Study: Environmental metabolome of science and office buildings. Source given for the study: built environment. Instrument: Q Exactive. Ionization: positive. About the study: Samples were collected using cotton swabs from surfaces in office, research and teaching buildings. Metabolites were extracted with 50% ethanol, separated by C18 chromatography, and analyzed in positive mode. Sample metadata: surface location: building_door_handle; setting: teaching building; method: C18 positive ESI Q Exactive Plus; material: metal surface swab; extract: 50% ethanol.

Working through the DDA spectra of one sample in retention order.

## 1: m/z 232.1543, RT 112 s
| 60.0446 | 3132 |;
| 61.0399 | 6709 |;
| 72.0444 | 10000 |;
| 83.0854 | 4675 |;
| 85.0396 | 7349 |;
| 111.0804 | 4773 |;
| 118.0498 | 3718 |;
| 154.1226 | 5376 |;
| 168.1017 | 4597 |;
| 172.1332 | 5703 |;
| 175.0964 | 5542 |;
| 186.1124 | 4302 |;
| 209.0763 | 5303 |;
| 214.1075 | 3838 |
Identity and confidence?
Composition C11H22NO4+; not identified further. Confidence 1.00.
Peaks: 186.1124: C9H16NO3+; 175.0964: C8H15O4+; 172.1332: C9H18NO2+; 168.1017: C9H14NO2+; 154.1226: C9H16NO+; 118.0498: C4H8NO3+; 111.0804: C7H11O+; 83.0854: C6H11+; 72.0444: C3H6NO+; 60.0446: C2H6NO+

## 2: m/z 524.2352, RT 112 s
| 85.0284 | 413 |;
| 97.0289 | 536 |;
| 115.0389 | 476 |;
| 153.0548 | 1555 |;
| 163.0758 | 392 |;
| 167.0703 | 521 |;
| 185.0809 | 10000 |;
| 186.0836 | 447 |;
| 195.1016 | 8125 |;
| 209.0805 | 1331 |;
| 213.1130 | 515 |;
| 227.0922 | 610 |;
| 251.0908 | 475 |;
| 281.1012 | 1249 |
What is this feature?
Ion C22H38NO13+, likely [M+NH4]+ of C22H34O13; structure open. Confidence 0.97.
Peaks: 281.1012: C14H17O6+; 251.0908: C13H15O5+; 227.0922: C11H15O5+; 213.1130: C11H17O4+; 209.0805: C11H13O4+; 195.1016: C11H15O3+; 185.0809: C9H13O4+; 167.0703: C9H11O3+; 153.0548: C8H9O3+; 115.0389: C5H7O3+; 97.0289: C5H5O2+; 85.0284: C4H5O2+

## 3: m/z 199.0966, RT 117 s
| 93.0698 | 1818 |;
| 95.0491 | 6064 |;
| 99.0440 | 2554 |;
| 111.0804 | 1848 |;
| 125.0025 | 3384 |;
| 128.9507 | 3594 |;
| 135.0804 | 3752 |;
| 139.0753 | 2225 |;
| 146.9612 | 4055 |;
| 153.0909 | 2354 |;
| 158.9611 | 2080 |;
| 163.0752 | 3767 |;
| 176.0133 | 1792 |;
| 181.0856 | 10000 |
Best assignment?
Ion C10H15O4+, likely [M+H]+ of C10H14O4; structure open. Confidence 0.92.
Peaks: 181.0856: C10H13O3+; 163.0752: C10H11O2+; 153.0909: C9H13O2+; 139.0753: C8H11O2+; 135.0804: C9H11O+; 111.0804: C7H11O+; 99.0440: C5H7O2+; 95.0491: C6H7O+; 93.0698: C7H9+

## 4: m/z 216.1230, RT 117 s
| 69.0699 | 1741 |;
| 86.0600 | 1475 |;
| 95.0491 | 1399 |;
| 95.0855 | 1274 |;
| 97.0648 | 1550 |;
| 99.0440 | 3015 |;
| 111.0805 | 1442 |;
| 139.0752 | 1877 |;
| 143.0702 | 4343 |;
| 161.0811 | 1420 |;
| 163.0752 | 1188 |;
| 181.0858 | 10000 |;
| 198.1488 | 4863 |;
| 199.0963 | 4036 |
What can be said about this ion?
Ion C10H18NO4+, likely [M+NH4]+ of C10H14O4; structure open. Confidence 0.95.
Peaks: 199.0963: C10H15O4+; 181.0858: C10H13O3+; 163.0752: C10H11O2+; 161.0811: C7H13O4+; 143.0702: C7H11O3+; 139.0752: C8H11O2+; 111.0805: C7H11O+; 99.0440: C5H7O2+; 97.0648: C6H9O+; 95.0855: C7H11+; 95.0491: C6H7O+; 69.0699: C5H9+
Chance of each structure for C10H14O4 [M+NH4]+: 1-(2-methyl-5-oxooxolan-2-yl)pentane-1,4-dione, CC(=O)CCC(=O)C1(C)CCC(=O)O1 0.15; 5-methyl-5-[(5-oxooxolan-2-yl)methyl]oxolan-2-one, CC1(CC2CCC(=O)O2)CCC(=O)O1 0.03; something else 0.82

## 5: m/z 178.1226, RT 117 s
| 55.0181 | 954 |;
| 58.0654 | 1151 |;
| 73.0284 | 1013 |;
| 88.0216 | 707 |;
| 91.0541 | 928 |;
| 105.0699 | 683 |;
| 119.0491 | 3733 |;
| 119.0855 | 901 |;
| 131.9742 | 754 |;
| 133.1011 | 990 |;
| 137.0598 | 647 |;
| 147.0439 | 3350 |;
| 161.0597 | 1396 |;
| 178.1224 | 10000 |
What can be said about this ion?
Composition C11H16NO+; not identified further. Confidence 0.94.
Peaks: 178.1224: precursor; 133.1011: C10H13+; 119.0855: C9H11+; 119.0491: C8H7O+; 105.0699: C8H9+; 91.0541: C7H7+; 58.0654: C3H8N+; 55.0181: C3H3O+
Chance of each structure for C11H16NO [M]+: trimethyl(phenacyl)azanium, C[N+](C)(C)CC(=O)c1ccccc1 0.33; something else 0.67

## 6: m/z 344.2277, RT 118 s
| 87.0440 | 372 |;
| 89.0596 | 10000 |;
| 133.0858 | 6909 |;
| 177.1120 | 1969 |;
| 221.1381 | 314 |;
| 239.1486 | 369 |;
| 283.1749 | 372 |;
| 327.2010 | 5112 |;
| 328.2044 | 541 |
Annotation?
C14H30O8, seen as [M+NH4]+; assigned to heptaethylene glycol, OCCOCCOCCOCCOCCOCCOCCO. Class: Organooxygen compounds. Confidence 0.96.
Peaks: 327.2010: C14H31O8+; 177.1120: C8H17O4+; 133.0858: C6H13O3+; 89.0596: C4H9O2+
Chance of each structure for C14H30O8 [M+NH4]+: heptaethylene glycol, OCCOCCOCCOCCOCCOCCOCCO 0.96; something else 0.04

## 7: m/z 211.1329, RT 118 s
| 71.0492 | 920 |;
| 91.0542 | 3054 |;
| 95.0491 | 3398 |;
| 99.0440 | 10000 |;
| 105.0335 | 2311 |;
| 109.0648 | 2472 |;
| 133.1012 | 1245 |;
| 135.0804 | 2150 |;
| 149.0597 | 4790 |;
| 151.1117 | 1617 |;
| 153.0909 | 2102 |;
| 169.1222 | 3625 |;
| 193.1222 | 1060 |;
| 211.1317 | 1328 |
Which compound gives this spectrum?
Composition C12H19O3+; not identified further. Confidence 1.00.
Peaks: 211.1317: precursor; 193.1222: C12H17O2+; 169.1222: C10H17O2+; 153.0909: C9H13O2+; 151.1117: C10H15O+; 149.0597: C9H9O2+; 135.0804: C9H11O+; 133.1012: C10H13+; 109.0648: C7H9O+; 105.0335: C7H5O+; 99.0440: C5H7O2+; 95.0491: C6H7O+; 91.0542: C7H7+; 71.0492: C4H7O+

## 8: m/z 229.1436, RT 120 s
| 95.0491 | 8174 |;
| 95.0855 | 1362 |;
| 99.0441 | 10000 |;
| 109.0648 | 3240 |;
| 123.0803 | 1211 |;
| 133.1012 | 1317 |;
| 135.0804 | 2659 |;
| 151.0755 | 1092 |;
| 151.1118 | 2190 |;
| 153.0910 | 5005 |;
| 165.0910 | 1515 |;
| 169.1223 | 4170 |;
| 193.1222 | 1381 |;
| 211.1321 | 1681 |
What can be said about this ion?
Ion C12H21O4+, likely [M+H]+ of C12H20O4; structure open. Confidence 0.97.
Peaks: 211.1321: C12H19O3+; 193.1222: C12H17O2+; 169.1223: C10H17O2+; 165.0910: C10H13O2+; 153.0910: C9H13O2+; 151.1118: C10H15O+; 151.0755: C9H11O2+; 135.0804: C9H11O+; 133.1012: C10H13+; 123.0803: C8H11O+; 109.0648: C7H9O+; 99.0441: C5H7O2+; 95.0855: C7H11+; 95.0491: C6H7O+
